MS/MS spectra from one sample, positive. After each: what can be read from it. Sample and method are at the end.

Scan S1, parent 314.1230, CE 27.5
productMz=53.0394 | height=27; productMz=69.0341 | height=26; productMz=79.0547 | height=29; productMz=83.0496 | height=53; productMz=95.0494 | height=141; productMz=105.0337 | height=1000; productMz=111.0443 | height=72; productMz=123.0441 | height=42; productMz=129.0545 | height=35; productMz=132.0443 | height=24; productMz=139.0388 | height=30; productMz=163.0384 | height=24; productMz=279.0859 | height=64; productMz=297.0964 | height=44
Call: Ion formula C14H20NO7+; adduct and structure open.
Annotated peaks: 83.0496 = C5H7O+; 95.0494 = C6H7O+; 105.0337 = C7H5O+; 111.0443 = C6H7O2+; 123.0441 = C7H7O2+; 279.0859 = C14H15O6+; 297.0964 = C14H17O7+

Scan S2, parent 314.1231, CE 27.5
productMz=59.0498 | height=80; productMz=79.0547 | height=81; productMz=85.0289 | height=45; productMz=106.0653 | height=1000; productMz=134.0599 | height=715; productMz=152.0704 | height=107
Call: Level 2: 2-phenyl-2-[(2S,3R,4S,5S,6R)-3,4,5-trihydroxy-6-(hydroxymethyl)oxan-2-yl]oxyacetamide | C14H19NO7 | [M+H]+ | c1ccccc1C(OC1OC(CO)C(O)C(O)C1O)C(N)=O Isomers are not excluded.
Annotated peaks: 79.0547 = C6H7+; 85.0289 = C4H5O2+; 106.0653 = C7H8N+; 134.0599 = C8H8NO+; 152.0704 = C8H10NO2+

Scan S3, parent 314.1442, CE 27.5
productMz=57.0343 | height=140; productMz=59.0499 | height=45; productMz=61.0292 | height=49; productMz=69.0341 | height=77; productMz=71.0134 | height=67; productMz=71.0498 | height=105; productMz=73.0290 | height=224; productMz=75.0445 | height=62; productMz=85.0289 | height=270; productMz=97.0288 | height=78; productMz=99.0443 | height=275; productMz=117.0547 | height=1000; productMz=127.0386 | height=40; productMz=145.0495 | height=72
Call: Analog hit: 2-methylidene-4-[(2R,3R,4S,5S,6R)-3,4,5-trihydroxy-6-(hydroxymethyl)oxan-2-yl]oxybutanoic acid | C=C(CCOC1OC(CO)C(O)C(O)C1O)C(=O)O | [M+NH4]+ | delta +18.0106 | +H2O. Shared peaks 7, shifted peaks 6. Ion formula C11H24NO9+. The formula is firmer than the structure.
Annotated peaks: 57.0343 = C3H5O+; 59.0499 = C3H7O+; 61.0292 = C2H5O2+; 69.0341 = C4H5O+; 71.0498 = C4H7O+; 73.0290 = C3H5O2+; 75.0445 = C3H7O2+; 85.0289 = C4H5O2+; 97.0288 = C5H5O2+; 99.0443 = C5H7O2+; 117.0547 = C5H9O3+; 127.0386 = C6H7O3+

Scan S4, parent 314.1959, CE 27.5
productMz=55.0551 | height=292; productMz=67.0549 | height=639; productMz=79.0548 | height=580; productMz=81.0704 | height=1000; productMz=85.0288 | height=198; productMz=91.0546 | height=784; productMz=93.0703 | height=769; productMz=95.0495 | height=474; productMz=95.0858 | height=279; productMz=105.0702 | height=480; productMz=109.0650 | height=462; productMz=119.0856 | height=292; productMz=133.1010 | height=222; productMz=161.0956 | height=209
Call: Likely formula C16H24O5 ([M+NH4]+, ion C16H28NO5+).
Annotated peaks: 55.0551 = C4H7+; 67.0549 = C5H7+; 79.0548 = C6H7+; 81.0704 = C6H9+; 85.0288 = C4H5O2+; 91.0546 = C7H7+; 93.0703 = C7H9+; 95.0495 = C6H7O+; 95.0858 = C7H11+; 105.0702 = C8H9+; 109.0650 = C7H9O+; 119.0856 = C9H11+; 133.1010 = C10H13+; 161.0956 = C11H13O+

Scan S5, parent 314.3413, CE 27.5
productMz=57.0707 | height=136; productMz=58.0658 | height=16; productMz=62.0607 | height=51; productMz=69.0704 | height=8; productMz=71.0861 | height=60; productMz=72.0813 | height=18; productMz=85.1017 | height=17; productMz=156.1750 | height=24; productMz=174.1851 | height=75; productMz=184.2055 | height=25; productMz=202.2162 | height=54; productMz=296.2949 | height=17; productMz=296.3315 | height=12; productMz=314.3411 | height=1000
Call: Likely formula C20H43NO ([M+H]+, ion C20H44NO+). Class: Organonitrogen compounds.
Annotated peaks: 57.0707 = C4H9+; 58.0658 = C3H8N+; 62.0607 = C2H8NO+; 69.0704 = C5H9+; 71.0861 = C5H11+; 72.0813 = C4H10N+; 85.1017 = C6H13+; 156.1750 = C10H22N+; 174.1851 = C10H24NO+; 184.2055 = C12H26N+; 202.2162 = C12H28NO+; 296.3315 = C20H42N+; 314.3411 = C20H44NO+ (precursor)
Candidates for C20H43NO [M+H]+, with the chance of each: 44% 2-[decyl(octyl)amino]ethanol, CCCCCCCCCCN(CCO)CCCCCCCC; 56% other

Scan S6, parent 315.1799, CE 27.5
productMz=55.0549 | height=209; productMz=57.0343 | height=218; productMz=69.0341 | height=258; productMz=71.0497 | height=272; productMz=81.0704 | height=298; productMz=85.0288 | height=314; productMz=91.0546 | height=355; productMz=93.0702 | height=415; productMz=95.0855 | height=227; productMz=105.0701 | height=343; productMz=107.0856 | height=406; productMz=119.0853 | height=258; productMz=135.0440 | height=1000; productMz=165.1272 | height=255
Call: Ion formula C16H27O6+; adduct and structure open. Class: Prenol lipids.
Annotated peaks: 55.0549 = C4H7+; 57.0343 = C3H5O+; 69.0341 = C4H5O+; 71.0497 = C4H7O+; 81.0704 = C6H9+; 85.0288 = C4H5O2+; 91.0546 = C7H7+; 93.0702 = C7H9+; 95.0855 = C7H11+; 105.0701 = C8H9+; 107.0856 = C8H11+; 119.0853 = C9H11+; 135.0440 = C8H7O2+; 165.1272 = C11H17O+

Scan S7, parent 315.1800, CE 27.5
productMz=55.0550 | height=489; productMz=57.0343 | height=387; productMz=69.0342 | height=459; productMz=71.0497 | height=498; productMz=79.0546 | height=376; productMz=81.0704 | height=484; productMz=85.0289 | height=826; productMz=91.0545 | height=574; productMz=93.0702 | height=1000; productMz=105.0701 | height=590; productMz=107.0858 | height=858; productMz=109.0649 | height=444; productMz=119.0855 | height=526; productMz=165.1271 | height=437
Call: Ion formula C16H27O6+; adduct and structure open. Class: Prenol lipids.
Annotated peaks: 55.0550 = C4H7+; 57.0343 = C3H5O+; 69.0342 = C4H5O+; 71.0497 = C4H7O+; 79.0546 = C6H7+; 81.0704 = C6H9+; 85.0289 = C4H5O2+; 91.0545 = C7H7+; 93.0702 = C7H9+; 105.0701 = C8H9+; 107.0858 = C8H11+; 109.0649 = C7H9O+; 119.0855 = C9H11+; 165.1271 = C11H17O+

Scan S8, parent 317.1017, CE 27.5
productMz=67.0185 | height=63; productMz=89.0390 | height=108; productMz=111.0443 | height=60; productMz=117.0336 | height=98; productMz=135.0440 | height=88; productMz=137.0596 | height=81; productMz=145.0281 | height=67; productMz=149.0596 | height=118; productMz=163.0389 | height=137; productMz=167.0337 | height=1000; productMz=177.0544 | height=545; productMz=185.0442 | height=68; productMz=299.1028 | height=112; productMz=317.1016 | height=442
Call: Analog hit: Homobutein | COc1cc(C=CC(=O)c2ccc(O)cc2O)ccc1O | [M+H]+ | delta +30.0106 | +CH2O. 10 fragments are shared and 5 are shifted. That gives C17H16O6 ([M+H]+). Treat the relationship as a lead only.
Annotated peaks: 89.0390 = C7H5+; 111.0443 = C6H7O2+; 117.0336 = C8H5O+; 135.0440 = C8H7O2+; 137.0596 = C8H9O2+; 145.0281 = C9H5O2+; 149.0596 = C9H9O2+; 163.0389 = C9H7O3+; 167.0337 = C8H7O4+; 177.0544 = C10H9O3+; 185.0442 = C8H9O5+; 317.1016 = C17H17O6+ (precursor)

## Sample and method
Organism listed for the study: Prunus persica
Acquired on: Q Exactive
Data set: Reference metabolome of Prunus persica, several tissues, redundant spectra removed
